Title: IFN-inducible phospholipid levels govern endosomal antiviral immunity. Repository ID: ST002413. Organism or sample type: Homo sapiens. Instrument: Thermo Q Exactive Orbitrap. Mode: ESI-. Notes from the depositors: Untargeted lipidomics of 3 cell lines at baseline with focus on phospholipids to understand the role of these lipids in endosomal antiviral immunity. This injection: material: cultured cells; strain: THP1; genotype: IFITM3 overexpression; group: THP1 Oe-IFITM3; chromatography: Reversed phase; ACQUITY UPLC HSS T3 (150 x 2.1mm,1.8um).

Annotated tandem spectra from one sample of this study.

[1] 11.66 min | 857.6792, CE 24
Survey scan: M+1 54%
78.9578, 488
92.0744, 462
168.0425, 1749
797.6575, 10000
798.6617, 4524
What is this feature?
SM 42:2;O2, C47H93N2O6P, [M+HCOO]-; sphingomyelin by its class-specific fragments. Only the total of carbons and double bonds is known.
Peak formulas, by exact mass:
- 168.0425: C4H11NO4P-
- 797.6575: C46H90N2O6P- (loss of C2H4O2)

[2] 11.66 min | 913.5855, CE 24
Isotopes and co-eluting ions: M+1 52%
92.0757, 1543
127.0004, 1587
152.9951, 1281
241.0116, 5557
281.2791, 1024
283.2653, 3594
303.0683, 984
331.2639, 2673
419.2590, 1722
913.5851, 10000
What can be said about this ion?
Head-group and chain ions give phosphatidylinositol: PI 18:0_22:4, C49H87O13P, [M-H]-. Double-bond positions are not determined.
Peak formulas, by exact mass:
- 241.0116: C6H10O8P-
- 283.2653: C18H35O2-
- 419.2590: C28H35O3-
- 913.5851: precursor

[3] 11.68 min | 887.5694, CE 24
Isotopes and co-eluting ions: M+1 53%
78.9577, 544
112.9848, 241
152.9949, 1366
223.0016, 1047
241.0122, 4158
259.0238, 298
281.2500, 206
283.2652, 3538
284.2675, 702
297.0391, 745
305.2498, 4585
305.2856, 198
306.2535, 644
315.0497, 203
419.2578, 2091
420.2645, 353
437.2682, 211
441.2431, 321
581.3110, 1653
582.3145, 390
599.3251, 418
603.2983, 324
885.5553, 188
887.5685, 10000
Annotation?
phosphatidylinositol; PI 18:0_20:3; C47H85O13P; [M-H]-. Chain lengths come from the fragments; sn-positions and double-bond positions are open.
Peak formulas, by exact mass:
- 223.0016: C6H8O7P-
- 241.0122: C6H10O8P-
- 259.0238: C6H12O9P-
- 281.2500: C18H33O2-
- 283.2652: C18H35O2-
- 297.0391: C9H14O9P-
- 305.2498: C20H33O2-
- 305.2856: C21H37O-
- 315.0497: C9H16O10P-
- 419.2578: C21H40O6P-
- 437.2682: C21H42O7P-
- 441.2431: C23H38O6P-
- 581.3110: C27H50O11P-
- 887.5685: precursor

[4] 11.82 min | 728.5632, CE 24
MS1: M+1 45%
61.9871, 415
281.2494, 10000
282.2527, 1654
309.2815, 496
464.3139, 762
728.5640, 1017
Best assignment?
Ion C41H79NO7P-, likely [M-H]- of C41H80NO7P; structure open.
Peak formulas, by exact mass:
- 281.2494: C18H33O2-
- 309.2815: C20H37O2-
- 728.5640: precursor

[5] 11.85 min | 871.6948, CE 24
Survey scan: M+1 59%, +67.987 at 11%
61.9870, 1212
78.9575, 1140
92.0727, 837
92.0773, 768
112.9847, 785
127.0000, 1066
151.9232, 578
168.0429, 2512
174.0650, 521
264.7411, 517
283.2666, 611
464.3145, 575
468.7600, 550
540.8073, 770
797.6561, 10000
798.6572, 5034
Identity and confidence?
Composition C49H96N2O8P-; not identified further.
Peak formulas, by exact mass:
- 92.0727: C3H10NO2-
- 168.0429: C4H11NO4P-
- 464.3145: C23H47NO6P-
- 797.6561: C46H90N2O6P- (loss of C3H6O2)

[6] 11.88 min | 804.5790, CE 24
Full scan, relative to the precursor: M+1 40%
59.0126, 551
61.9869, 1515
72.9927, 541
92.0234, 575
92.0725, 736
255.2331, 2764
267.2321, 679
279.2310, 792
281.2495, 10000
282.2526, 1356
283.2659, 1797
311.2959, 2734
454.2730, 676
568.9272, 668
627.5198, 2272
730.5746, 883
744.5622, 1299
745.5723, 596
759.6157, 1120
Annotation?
Composition C43H83NO10P-; not identified further.
Peak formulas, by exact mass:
- 72.9927: C2HO3-
- 92.0725: C3H10NO2-
- 255.2331: C16H31O2-
- 281.2495: C18H33O2-
- 311.2959: C20H39O2-

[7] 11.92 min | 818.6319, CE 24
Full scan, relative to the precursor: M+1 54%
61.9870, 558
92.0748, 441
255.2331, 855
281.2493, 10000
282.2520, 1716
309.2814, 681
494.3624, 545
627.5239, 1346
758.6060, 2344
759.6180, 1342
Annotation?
Ion C45H89NO9P-, likely [M+HCOO]- of C44H88NO7P; structure open.
Peak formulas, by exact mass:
- 255.2331: C16H31O2-
- 281.2493: C18H33O2-
- 309.2814: C20H37O2-
- 494.3624: C25H53NO6P-

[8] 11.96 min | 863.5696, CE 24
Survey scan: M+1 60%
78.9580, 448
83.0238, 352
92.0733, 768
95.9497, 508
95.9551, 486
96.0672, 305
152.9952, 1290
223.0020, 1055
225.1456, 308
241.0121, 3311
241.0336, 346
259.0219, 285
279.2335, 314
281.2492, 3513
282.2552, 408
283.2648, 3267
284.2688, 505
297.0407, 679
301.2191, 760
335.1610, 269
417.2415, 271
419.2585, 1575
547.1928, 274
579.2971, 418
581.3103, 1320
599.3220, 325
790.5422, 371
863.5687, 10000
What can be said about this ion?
PI 18:0_18:1, C45H85O13P, [M-H]-; phosphatidylinositol by its class-specific fragments. Chain lengths come from the fragments; sn-positions and double-bond positions are open.
Peak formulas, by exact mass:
- 152.9952: C3H6O5P-
- 223.0020: C6H8O7P-
- 241.0121: C6H10O8P-
- 279.2335: C18H31O2-
- 281.2492: C18H33O2-
- 283.2648: C18H35O2-
- 297.0407: C16H9O6-
- 417.2415: C21H38O6P-
- 419.2585: C21H40O6P-
- 581.3103: C27H50O11P-
- 599.3220: C27H52O12P-
- 863.5687: precursor

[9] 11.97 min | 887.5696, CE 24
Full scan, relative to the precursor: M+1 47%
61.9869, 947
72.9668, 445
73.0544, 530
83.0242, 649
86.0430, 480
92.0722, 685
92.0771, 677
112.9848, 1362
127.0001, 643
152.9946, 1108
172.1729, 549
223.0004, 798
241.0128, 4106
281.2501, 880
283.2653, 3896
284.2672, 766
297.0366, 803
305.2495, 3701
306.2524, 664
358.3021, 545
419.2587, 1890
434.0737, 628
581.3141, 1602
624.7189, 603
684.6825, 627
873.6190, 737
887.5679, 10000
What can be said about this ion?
Lipid: PI 18:0_20:3 (C47H85O13P, [M-H]-).
Peak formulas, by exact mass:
- 241.0128: C6H10O8P-
- 281.2501: C18H33O2-
- 283.2653: C18H35O2-
- 305.2495: C20H33O2-
- 419.2587: C21H40O6P-
- 887.5679: precursor

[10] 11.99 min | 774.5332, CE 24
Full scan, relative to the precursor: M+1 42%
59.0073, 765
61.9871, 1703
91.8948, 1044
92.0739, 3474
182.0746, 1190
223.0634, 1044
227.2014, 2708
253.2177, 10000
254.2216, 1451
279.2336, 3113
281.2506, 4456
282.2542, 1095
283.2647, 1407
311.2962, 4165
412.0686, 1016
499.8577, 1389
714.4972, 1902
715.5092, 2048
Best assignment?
Composition C41H77NO10P-; not identified further.
Peak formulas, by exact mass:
- 223.0634: C14H9NO2-•
- 227.2014: C14H27O2-
- 253.2177: C16H29O2-
- 279.2336: C18H31O2-
- 283.2647: C18H35O2-
- 311.2962: C20H39O2-

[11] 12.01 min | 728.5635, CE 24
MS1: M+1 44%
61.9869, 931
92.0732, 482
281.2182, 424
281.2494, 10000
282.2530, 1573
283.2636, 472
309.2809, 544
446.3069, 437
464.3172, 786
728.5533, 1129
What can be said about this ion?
Ion C41H79NO7P-, likely [M-H]- of C41H80NO7P; structure open. Likely class: Glycerophospholipids.
Peak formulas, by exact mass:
- 281.2494: C18H33O2-
- 309.2809: C20H37O2-
- 728.5533: precursor

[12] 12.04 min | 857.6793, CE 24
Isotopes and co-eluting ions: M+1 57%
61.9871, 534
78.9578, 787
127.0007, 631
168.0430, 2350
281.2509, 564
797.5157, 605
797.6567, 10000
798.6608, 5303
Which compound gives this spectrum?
Lipid: SM 42:2;O2 (C47H93N2O6P, [M+HCOO]-). Only the total of carbons and double bonds is known.
Peak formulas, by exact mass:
- 168.0430: C4H11NO4P-
- 797.6567: C46H90N2O6P- (loss of C2H4O2)

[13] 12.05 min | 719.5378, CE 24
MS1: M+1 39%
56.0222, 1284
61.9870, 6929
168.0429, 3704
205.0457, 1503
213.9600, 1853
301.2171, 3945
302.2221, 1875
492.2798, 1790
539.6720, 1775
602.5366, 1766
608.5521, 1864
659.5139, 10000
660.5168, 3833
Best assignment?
[M+HCOO]- of SM 32:1;O2, C37H75N2O6P (rule-based lipid annotation). Only the total of carbons and double bonds is known.
Peak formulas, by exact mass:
- 168.0429: C4H11NO4P-
- 301.2171: C20H29O2-
- 659.5139: C36H72N2O6P- (loss of C2H4O2)

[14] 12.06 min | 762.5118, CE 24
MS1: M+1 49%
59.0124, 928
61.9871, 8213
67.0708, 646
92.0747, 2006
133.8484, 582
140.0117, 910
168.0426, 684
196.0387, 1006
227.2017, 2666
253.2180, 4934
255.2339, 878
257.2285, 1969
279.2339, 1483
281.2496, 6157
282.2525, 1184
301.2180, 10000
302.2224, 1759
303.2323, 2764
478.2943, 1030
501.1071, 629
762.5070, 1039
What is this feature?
Head-group and chain ions give phosphatidylethanolamine: PE 18:1_20:5, C43H74NO8P, [M-H]-. Double-bond positions are not determined.
Peak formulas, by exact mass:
- 140.0117: C2H7NO4P-
- 168.0426: C4H11NO4P-
- 196.0387: C5H11NO5P-
- 227.2017: C14H27O2-
- 253.2180: C16H29O2-
- 255.2339: C16H31O2-
- 257.2285: C19H29-
- 279.2339: C18H31O2-
- 281.2496: C18H33O2-
- 301.2180: C20H29O2-
- 478.2943: C23H45NO7P-
- 762.5070: precursor

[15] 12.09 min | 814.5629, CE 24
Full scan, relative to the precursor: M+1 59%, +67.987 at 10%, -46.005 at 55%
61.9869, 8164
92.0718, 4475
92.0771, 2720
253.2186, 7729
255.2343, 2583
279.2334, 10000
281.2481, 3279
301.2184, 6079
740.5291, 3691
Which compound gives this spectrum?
PC 16:1_18:2, C42H78NO8P, [M+CH3COO]-; phosphatidylcholine by its class-specific fragments.
Peak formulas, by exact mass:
- 92.0718: C3H10NO2-
- 253.2186: C16H29O2-
- 255.2343: C16H31O2-
- 279.2334: C18H31O2-
- 301.2184: C20H29O2-

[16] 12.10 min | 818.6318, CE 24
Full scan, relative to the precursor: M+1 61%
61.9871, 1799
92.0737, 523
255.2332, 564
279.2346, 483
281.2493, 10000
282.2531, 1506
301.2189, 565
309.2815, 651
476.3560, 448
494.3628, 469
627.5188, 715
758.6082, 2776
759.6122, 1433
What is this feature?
Composition C45H89NO9P-; not identified further. Likely class: Glycerophospholipids.
Peak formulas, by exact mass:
- 255.2332: C16H31O2-
- 281.2493: C18H33O2-
- 301.2189: C20H29O2-
- 309.2815: C20H37O2-
- 494.3628: C25H53NO6P-
- 758.6082: C43H85NO7P- (loss of C2H4O2)

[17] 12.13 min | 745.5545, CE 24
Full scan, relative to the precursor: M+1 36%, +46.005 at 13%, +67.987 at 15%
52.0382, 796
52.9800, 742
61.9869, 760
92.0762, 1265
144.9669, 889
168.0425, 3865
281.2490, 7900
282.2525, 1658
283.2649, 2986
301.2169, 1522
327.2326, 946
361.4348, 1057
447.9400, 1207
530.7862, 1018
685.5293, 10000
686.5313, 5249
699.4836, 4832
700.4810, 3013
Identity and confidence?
SM 34:2;O2, C39H77N2O6P, [M+HCOO]-; sphingomyelin by its class-specific fragments. Only the total of carbons and double bonds is known.
Peak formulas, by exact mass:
- 168.0425: C4H11NO4P-
- 281.2490: C18H33O2-
- 283.2649: C18H35O2-
- 685.5293: C38H74N2O6P- (loss of C2H4O2)

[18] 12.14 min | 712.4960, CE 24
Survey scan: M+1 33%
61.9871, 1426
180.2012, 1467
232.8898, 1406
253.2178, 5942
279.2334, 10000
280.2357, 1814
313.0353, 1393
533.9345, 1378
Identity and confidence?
Composition C39H71NO8P-; not identified further.
Peak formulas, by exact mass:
- 253.2178: C16H29O2-
- 279.2334: C18H31O2-

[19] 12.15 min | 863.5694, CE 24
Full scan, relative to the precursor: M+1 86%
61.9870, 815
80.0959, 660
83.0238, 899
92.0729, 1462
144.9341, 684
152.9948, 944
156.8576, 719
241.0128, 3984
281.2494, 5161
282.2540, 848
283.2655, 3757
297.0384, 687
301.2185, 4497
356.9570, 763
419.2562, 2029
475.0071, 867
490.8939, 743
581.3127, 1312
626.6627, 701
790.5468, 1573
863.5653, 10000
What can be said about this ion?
[M-H]- of PI 18:0_18:1, C45H85O13P (rule-based lipid annotation).
Peak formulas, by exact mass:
- 241.0128: C6H10O8P-
- 281.2494: C18H33O2-
- 283.2655: C18H35O2-
- 297.0384: C9H14O9P-
- 301.2185: C20H29O2-
- 863.5653: precursor

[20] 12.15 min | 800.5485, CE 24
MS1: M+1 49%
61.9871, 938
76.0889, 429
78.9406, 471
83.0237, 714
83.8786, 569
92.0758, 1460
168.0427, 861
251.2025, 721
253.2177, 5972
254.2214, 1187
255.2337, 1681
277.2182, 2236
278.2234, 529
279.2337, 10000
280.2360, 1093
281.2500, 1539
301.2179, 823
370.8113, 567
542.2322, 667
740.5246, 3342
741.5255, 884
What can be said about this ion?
Fragments are those of a phosphatidylcholine. Mass fits PC 16:1_18:2, C42H78NO8P, as [M+HCOO]-. Chain lengths come from the fragments; sn-positions and double-bond positions are open.
Peak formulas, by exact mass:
- 168.0427: C4H11NO4P-
- 251.2025: C16H27O2-
- 253.2177: C16H29O2-
- 255.2337: C16H31O2-
- 277.2182: C18H29O2-
- 279.2337: C18H31O2-
- 281.2500: C18H33O2-
- 301.2179: C20H29O2-
- 740.5246: C41H75NO8P- (loss of C2H4O2)

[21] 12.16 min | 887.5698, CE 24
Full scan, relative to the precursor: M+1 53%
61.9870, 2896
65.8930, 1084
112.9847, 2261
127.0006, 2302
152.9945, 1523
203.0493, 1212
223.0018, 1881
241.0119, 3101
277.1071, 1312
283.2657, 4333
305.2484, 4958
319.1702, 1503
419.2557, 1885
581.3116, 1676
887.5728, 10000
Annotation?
Lipid: PI 18:0_20:3 (C47H85O13P, [M-H]-). Double-bond positions are not determined.
Peak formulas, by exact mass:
- 203.0493: C8H12O4P-
- 223.0018: C6H8O7P-
- 241.0119: C6H10O8P-
- 277.1071: C8H22O8P-
- 283.2657: C18H35O2-
- 305.2484: C20H33O2-
- 319.1702: C22H23O2-
- 581.3116: C27H50O11P-
- 887.5728: precursor

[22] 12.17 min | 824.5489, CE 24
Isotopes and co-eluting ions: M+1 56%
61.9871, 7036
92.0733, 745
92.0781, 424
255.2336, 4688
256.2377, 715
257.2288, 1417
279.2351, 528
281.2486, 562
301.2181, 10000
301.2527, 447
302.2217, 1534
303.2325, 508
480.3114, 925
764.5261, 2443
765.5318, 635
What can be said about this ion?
phosphatidylcholine; PC 16:0_20:5; C44H78NO8P; [M+HCOO]-. Chain lengths come from the fragments; sn-positions and double-bond positions are open.
Peak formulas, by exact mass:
- 255.2336: C16H31O2-
- 257.2288: C19H29-
- 281.2486: C18H33O2-
- 301.2181: C20H29O2-
- 480.3114: C23H47NO7P-
- 764.5261: C43H75NO8P- (loss of C2H4O2)
